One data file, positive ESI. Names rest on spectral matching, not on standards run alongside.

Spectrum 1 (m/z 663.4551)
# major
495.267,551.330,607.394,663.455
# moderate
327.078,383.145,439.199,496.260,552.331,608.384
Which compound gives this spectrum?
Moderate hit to Tris(2,4-di-tert-butylphenyl)phosphate, CC(C)(C)c1ccc(OP(=O)(Oc2ccc(C(C)(C)C)cc2C(C)(C)C)Oc2ccc(C(C)(C)C)cc2C(C)(C)C)c(C(C)(C)C)c1; C42H63O4P as [M+H]+. The formula is firmer than the structure. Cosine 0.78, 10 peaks. Retention 10.1 min.
Peak assignments: 495.267: C30H40O4P+; 551.330: C34H48O4P+; 607.394: C38H56O4P+; 663.455: precursor

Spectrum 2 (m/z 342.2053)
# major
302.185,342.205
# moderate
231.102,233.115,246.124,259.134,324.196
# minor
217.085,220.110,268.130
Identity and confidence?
Ion formula probably C21H28NO3+. Confidence 0.55. Retention 4.7 min.
Peak assignments: 217.085: C13H13O3+; 231.102: C14H15O3+; 233.115: C14H17O3+; 259.134: C16H19O3+; 324.196: C21H26NO2+; 342.205: precursor

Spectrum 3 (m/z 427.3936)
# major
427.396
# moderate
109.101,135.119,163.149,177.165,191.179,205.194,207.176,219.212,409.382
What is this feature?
Composition C30H51O+; not identified further. Confidence 1.00. Retention 7.8 min.
Peak assignments: 109.101: C8H13+; 191.179: C14H23+; 205.194: C15H25+; 207.176: C14H23O+; 219.212: C16H27+; 409.382: C30H49+; 427.396: precursor
Candidates for C30H50O [M+H]+, with the chance of each: 13(18)-Oleanen-3-ol, CC1(C)CCC2(C)CCC3(C)C(=C2C1)CCC1C2(C)CCC(O)C(C)(C)C2CCC13C (0.15); 3-Epilupeol, C=C(C)C1CCC2(C)CCC3(C)C(CCC4C5(C)CCC(O)C(C)(C)C5CCC43C)C12 (0.03); something else (0.82)

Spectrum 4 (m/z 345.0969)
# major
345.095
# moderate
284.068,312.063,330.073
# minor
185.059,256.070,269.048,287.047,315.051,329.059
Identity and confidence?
Ion C18H17O7+, likely [M+H]+ of C18H16O7; structure open. Confidence 0.95. Retention 4.4 min.
Peak assignments: 185.059: C12H9O2+; 315.051: C16H11O7+; 345.095: precursor
Candidates for C18H16O7 [M+H]+, with the chance of each: Cirsilineol, COc1cc(-c2cc(=O)c3c(O)c(OC)c(OC)cc3o2)ccc1O (0.50); Eupatorin, COc1ccc(-c2cc(=O)c3c(O)c(OC)c(OC)cc3o2)cc1O (0.31); something else (0.19)

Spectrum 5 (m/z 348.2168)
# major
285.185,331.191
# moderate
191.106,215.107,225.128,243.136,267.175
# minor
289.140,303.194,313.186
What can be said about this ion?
Composition C20H30NO4+; not identified further. Confidence 1.00. Retention 5.6 min.
Peak assignments: 191.106: C12H15O2+; 215.107: C14H15O2+; 243.136: C16H19O2+; 267.175: C19H23O+; 285.185: C19H25O2+; 303.194: C19H27O3+; 331.191: C20H27O4+

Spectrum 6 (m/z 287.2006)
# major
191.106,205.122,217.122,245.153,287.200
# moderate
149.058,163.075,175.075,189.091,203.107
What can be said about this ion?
Composition C19H27O2+; not identified further. Class: Prenol lipids. Possibly formed in the source. Confidence 0.99. Retention 5.9 min.
Peak assignments: 149.058: C9H9O2+; 163.075: C10H11O2+; 175.075: C11H11O2+; 189.091: C12H13O2+; 191.106: C12H15O2+; 203.107: C13H15O2+; 205.122: C13H17O2+; 217.122: C14H17O2+; 245.153: C16H21O2+; 287.200: precursor

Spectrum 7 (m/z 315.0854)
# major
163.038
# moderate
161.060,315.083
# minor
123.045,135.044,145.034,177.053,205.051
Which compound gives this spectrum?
Ion C17H15O6+, likely [M+H]+ of C17H14O6; structure open. Confidence 0.91. Retention 3.8 min.
Peak assignments: 123.045: C7H7O2+; 135.044: C8H7O2+; 161.060: C10H9O2+; 163.038: C9H7O3+; 315.083: precursor
Candidates for C17H14O6 [M+H]+, with the chance of each: 3,4-Dihydroxycinnamoyl-(Z)-2-(3,4-dihydroxyphenyl)ethenol, O=C(C=Cc1ccc(O)c(O)c1)OC=Cc1ccc(O)c(O)c1 (0.07); salvianolic acid F, O=C(O)C=Cc1ccc(O)c(O)c1C=Cc1ccc(O)c(O)c1 (0.04); something else (0.89)

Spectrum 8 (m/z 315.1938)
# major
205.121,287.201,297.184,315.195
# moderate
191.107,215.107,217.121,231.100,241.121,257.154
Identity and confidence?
Ion formula probably C20H27O3+. Confidence 0.86. Retention 6.1 min.
Peak assignments: 191.107: C12H15O2+; 205.121: C13H17O2+; 215.107: C14H15O2+; 217.121: C14H17O2+; 231.100: C14H15O3+; 241.121: C16H17O2+; 257.154: C17H21O2+; 287.201: C19H27O2+; 297.184: C20H25O2+; 315.195: precursor

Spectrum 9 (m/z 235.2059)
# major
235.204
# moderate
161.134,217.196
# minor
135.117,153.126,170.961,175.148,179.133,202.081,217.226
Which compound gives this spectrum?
Composition C16H27O+; not identified further. Confidence 0.94. Retention 7.0 min.
Peak assignments: 135.117: C10H15+; 153.126: C10H17O+; 175.148: C13H19+; 217.196: C16H25+; 235.204: precursor
Candidates for C16H26O [M+H]+, with the chance of each: CC(C)C1OC2CCCCC2C2=CCCCC21 (0.07); CCCC1OC2CCCCC2C2=CCCCC21 (0.03); something else (0.90)

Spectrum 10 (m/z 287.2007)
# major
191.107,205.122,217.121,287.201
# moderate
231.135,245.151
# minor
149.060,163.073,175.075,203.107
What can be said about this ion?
Composition C19H27O2+; not identified further. Class: Prenol lipids. Confidence 0.99. Retention 6.7 min.
Peak assignments: 149.060: C9H9O2+; 163.073: C10H11O2+; 175.075: C11H11O2+; 191.107: C12H15O2+; 203.107: C13H15O2+; 205.122: C13H17O2+; 217.121: C14H17O2+; 245.151: C16H21O2+; 287.201: precursor

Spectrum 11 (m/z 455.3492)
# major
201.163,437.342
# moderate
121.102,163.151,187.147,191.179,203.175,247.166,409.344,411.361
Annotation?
Composition C30H47O3+; not identified further. Confidence 0.92. Retention 5.7 min.
Peak assignments: 121.102: C9H13+; 187.147: C14H19+; 191.179: C14H23+; 201.163: C15H21+; 409.344: C29H45O+; 411.361: C29H47O+; 437.342: C30H45O2+

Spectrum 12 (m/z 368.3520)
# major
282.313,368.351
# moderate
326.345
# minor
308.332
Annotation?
Composition C23H46NO2+; not identified further. Confidence 0.98. Retention 8.9 min.
Peak assignments: 282.313: C19H40N+; 308.332: C21H42N+; 368.351: precursor

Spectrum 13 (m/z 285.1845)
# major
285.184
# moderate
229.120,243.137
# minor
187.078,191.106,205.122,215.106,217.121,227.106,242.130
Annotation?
Composition C19H25O2+; not identified further. Confidence 0.99. Retention 6.7 min.
Peak assignments: 191.106: C12H15O2+; 205.122: C13H17O2+; 215.106: C14H15O2+; 217.121: C14H17O2+; 227.106: C15H15O2+; 229.120: C15H17O2+; 243.137: C16H19O2+; 285.184: precursor

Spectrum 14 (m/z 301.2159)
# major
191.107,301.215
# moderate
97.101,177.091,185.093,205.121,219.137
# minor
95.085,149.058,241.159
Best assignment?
Composition C20H29O2+; not identified further. Class: Prenol lipids. Confidence 1.00. Retention 6.5 min.
Peak assignments: 95.085: C7H11+; 97.101: C7H13+; 149.058: C9H9O2+; 177.091: C11H13O2+; 191.107: C12H15O2+; 205.121: C13H17O2+; 219.137: C14H19O2+; 241.159: C17H21O+; 301.215: precursor

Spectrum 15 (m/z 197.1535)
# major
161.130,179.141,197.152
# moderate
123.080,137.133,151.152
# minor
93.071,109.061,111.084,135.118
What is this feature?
Composition C12H21O2+; not identified further. Confidence 1.00. Retention 4.1 min.
Peak assignments: 93.071: C7H9+; 123.080: C8H11O+; 135.118: C10H15+; 137.133: C10H17+; 179.141: C12H19O+; 197.152: precursor

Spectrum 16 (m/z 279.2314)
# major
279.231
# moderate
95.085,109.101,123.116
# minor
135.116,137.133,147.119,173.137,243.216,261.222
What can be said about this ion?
Composition C18H31O2+; not identified further. Confidence 1.00. Retention 6.9 min.
Peak assignments: 95.085: C7H11+; 109.101: C8H13+; 123.116: C9H15+; 135.116: C10H15+; 137.133: C10H17+; 261.222: C18H29O+; 279.231: precursor

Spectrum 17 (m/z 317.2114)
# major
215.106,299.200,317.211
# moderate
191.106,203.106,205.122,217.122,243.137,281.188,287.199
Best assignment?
Ion formula probably C20H29O3+. Confidence 0.80. Retention 5.8 min.
Peak assignments: 191.106: C12H15O2+; 203.106: C13H15O2+; 205.122: C13H17O2+; 215.106: C14H15O2+; 217.122: C14H17O2+; 243.137: C16H19O2+; 281.188: C20H25O+; 287.199: C19H27O2+; 299.200: C20H27O2+; 317.211: precursor

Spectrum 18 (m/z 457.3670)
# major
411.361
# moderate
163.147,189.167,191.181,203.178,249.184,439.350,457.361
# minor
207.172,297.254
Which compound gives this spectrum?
Ion C30H49O3+, likely [M+H]+ of C30H48O3; structure open. Confidence 0.94. Retention 7.1 min.
Peak assignments: 163.147: C12H19+; 203.178: C15H23+; 207.172: C14H23O+; 249.184: C16H25O2+; 297.254: C22H33+; 411.361: C29H47O+
Candidates for C30H48O3 [M+H]+, with the chance of each: Ursolic acid, CC1CCC2(C(=O)O)CCC3(C)C(=CCC4C5(C)CCC(O)C(C)(C)C5CCC43C)C2C1C (0.14); CC(C)C1CCC2(C(=O)O)CCC3(C)C(CCC4C5(C)CCC(=O)C(C)(C)C5CCC43C)C12 (0.11); Oleanolic acid, CC1(C)CCC2(C(=O)O)CCC3(C)C(=CCC4C5(C)CCC(O)C(C)(C)C5CCC43C)C2C1 (0.08); Bacosine, C=C(C)C1CCC2(C)CCC3(C(=O)O)C(CCC4C5(C)CCC(O)C(C)(C)C5CCC43C)C12 (0.04); 28-oxoallobetulin, CC1(C)CCC23CCC4(C)C(CCC5C6(C)CCC(O)C(C)(C)C6CCC54C)C2C1OC3=O (0.04); something else (0.59)

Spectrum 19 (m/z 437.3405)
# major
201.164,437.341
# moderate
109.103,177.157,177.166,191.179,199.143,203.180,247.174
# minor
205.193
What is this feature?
Composition C30H45O2+; not identified further. Confidence 0.96. Retention 5.6 min.
Peak assignments: 191.179: C14H23+; 201.164: C15H21+; 203.180: C15H23+; 205.193: C15H25+; 437.341: precursor

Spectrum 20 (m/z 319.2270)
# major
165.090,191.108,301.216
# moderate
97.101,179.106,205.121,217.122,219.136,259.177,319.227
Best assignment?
Composition C20H31O3+; not identified further. Class: Prenol lipids. Confidence 1.00. Retention 6.5 min.
Peak assignments: 97.101: C7H13+; 165.090: C10H13O2+; 179.106: C11H15O2+; 191.108: C12H15O2+; 205.121: C13H17O2+; 217.122: C14H17O2+; 219.136: C14H19O2+; 301.216: C20H29O2+; 319.227: precursor

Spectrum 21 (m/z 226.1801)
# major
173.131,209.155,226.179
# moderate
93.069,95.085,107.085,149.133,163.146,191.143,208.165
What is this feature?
Composition C13H24NO2+; not identified further. Confidence 1.00. Retention 7.5 min.
Peak assignments: 93.069: C7H9+; 95.085: C7H11+; 107.085: C8H11+; 149.133: C11H17+; 173.131: C13H17+; 191.143: C13H19O+; 209.155: C13H21O2+; 226.179: precursor

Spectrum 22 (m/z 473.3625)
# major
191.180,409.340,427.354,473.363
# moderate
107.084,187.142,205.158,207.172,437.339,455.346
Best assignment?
Composition C30H49O4+; not identified further. Class: Prenol lipids. Confidence 1.00. Retention 6.0 min.
Peak assignments: 107.084: C8H11+; 191.180: C14H23+; 205.158: C14H21O+; 207.172: C14H23O+; 427.354: C29H47O2+; 437.339: C30H45O2+; 473.363: precursor
Candidates for C30H48O4 [M+H]+, with the chance of each: Echinocystic acid, CC1(C)CCC2(C(=O)O)C(O)CC3(C)C(=CCC4C5(C)CCC(O)C(C)(C)C5CCC43C)C2C1 (0.10); Maslinic acid, CC1(C)CCC2(C(=O)O)CCC3(C)C(=CCC4C5(C)CC(O)C(O)C(C)(C)C5CCC43C)C2C1 (0.08); Corosolic acid, CC1CCC2(C(=O)O)CCC3(C)C(=CCC4C5(C)CC(O)C(O)C(C)(C)C5CCC43C)C2C1C (0.05); Hederagenin, CC1(C)CCC2(C(=O)O)CCC3(C)C(=CCC4C5(C)CCC(O)C(C)(CO)C5CCC43C)C2C1 (0.04); something else (0.73)

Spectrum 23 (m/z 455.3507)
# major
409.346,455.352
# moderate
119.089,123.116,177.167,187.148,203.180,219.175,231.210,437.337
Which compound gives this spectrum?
Composition C30H47O3+; not identified further. Confidence 1.00. Retention 6.0 min.
Peak assignments: 123.116: C9H15+; 187.148: C14H19+; 203.180: C15H23+; 219.175: C15H23O+; 231.210: C17H27+; 409.346: C29H45O+; 437.337: C30H45O2+; 455.352: precursor
Candidates for C30H48O4 [M+H-H2O]+, with the chance of each: Corosolic acid, CC1CCC2(C(=O)O)CCC3(C)C(=CCC4C5(C)CC(O)C(O)C(C)(C)C5CCC43C)C2C1C (0.07); 24-hydroxyursolic acid, CC1CCC2(C(=O)O)CCC3(C)C(=CCC4C5(C)CCC(O)C(C)(CO)C5CCC43C)C2C1C (0.03); something else (0.90)

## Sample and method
Organism: Rosmarinus officinalis
MS platform: Maxis II qTOF
This injection: method: Maxis II qTOF; material: leaf; setting: plant zone 2
Study: Rosmarinus officinalis - Rosemary plant - 3D molecular cartography
